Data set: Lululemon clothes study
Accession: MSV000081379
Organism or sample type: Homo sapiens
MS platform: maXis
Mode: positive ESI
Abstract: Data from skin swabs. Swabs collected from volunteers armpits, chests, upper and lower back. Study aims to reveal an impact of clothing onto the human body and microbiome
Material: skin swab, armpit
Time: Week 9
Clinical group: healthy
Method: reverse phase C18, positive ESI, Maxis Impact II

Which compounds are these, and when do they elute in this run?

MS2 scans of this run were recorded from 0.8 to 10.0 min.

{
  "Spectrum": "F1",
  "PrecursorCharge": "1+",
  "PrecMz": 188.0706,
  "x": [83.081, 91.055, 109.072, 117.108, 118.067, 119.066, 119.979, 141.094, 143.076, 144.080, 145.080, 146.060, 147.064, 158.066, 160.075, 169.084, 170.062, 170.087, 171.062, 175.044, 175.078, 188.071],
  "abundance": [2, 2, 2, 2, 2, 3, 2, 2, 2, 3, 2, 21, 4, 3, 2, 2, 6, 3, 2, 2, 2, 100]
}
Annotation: Composition C11H10NO2+; not identified further. Retention time: 1.2 min.
Assigned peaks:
91.055 = C7H7+ (loss of C4H3NO2)
118.067 = C8H8N+ (loss of C3H2O2)
144.080 = C10H10N+ (loss of CO2)
146.060 = C9H8NO+ (loss of C2H2O)
160.075 = C10H10NO+ (loss of CO)
170.062 = C11H8NO+ (loss of H2O)
188.071 = C11H10NO2+ precursor

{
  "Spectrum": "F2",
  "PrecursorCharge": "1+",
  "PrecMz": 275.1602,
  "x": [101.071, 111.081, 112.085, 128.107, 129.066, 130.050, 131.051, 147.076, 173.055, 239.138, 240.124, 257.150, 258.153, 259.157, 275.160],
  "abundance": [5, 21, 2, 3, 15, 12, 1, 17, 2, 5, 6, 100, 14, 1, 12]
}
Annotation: Composition C12H23N2O5+; not identified further. Retention time: 1.9 min.
Assigned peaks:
101.071 = C4H9N2O+
111.081 = C7H11O+
129.066 = C5H9N2O2+
130.050 = C5H8NO3+
147.076 = C5H11N2O3+
239.138 = C12H19N2O3+ (loss of 2 H2O)
240.124 = C12H18NO4+ (loss of H2O + NH3)
257.150 = C12H21N2O4+ (loss of H2O)
275.160 = C12H23N2O5+ precursor

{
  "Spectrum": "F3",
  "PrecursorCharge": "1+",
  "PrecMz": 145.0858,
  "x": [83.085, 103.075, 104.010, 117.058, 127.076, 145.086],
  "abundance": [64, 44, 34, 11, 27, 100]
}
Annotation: Ion C7H13O3+, likely [M+H]+ of C7H12O3; structure open. Retention time: 0.9 min.
Ranked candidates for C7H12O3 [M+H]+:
4,5-dimethyl-1,3-dioxepan-2-one, CC1CCOC(=O)OC1C (0.07)
4-butyl-1,3-dioxolan-2-one, CCCCC1COC(=O)O1 (0.04)
5-ethyl-4-methyl-1,3-dioxan-2-one, CCC1COC(=O)OC1C (0.04)
other (0.85)
Assigned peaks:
83.085 = C6H11+ (loss of CH2O3)
103.075 = C5H11O2+ (loss of C2H2O)
127.076 = C7H11O2+ (loss of H2O)
145.086 = C7H13O3+ precursor

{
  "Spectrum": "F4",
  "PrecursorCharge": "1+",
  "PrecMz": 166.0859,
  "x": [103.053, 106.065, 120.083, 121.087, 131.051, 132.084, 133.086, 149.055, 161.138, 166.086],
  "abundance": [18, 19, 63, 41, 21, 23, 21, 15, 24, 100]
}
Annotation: Ion C9H12NO2+, likely [M+H]+ of C9H11NO2; structure open. Retention time: 0.8 min.
Ranked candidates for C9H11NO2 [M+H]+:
Phenylalanine, NC(Cc1ccccc1)C(=O)O (0.34)
other (0.66)
Assigned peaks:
103.053 = C8H7+ (loss of CH5NO2)
106.065 = C7H8N+ (loss of C2H4O2)
120.083 = C8H10N+ (loss of CH2O2)
166.086 = C9H12NO2+ precursor

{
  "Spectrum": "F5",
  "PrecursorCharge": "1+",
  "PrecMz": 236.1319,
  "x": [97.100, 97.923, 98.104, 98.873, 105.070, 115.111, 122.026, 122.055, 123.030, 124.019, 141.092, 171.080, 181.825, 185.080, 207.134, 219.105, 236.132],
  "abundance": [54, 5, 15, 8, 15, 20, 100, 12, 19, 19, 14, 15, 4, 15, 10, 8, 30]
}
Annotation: Ion C10H22NO3S+, likely [M+H]+ of C10H21NO3S; structure open. Retention time: 2.0 min.
Ranked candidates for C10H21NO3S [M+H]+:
S-(1-hydroxy-3-methylhexan-3-yl)-cysteine, CCCC(C)(CCO)SCC(N)C(=O)O (0.41)
other (0.59)
Assigned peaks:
97.100 = C7H13+
105.070 = C8H9+
115.111 = C7H15O+
141.092 = C8H13O2+ (loss of C2H9NOS)
219.105 = C10H19O3S+ (loss of NH3)
236.132 = C10H22NO3S+ precursor
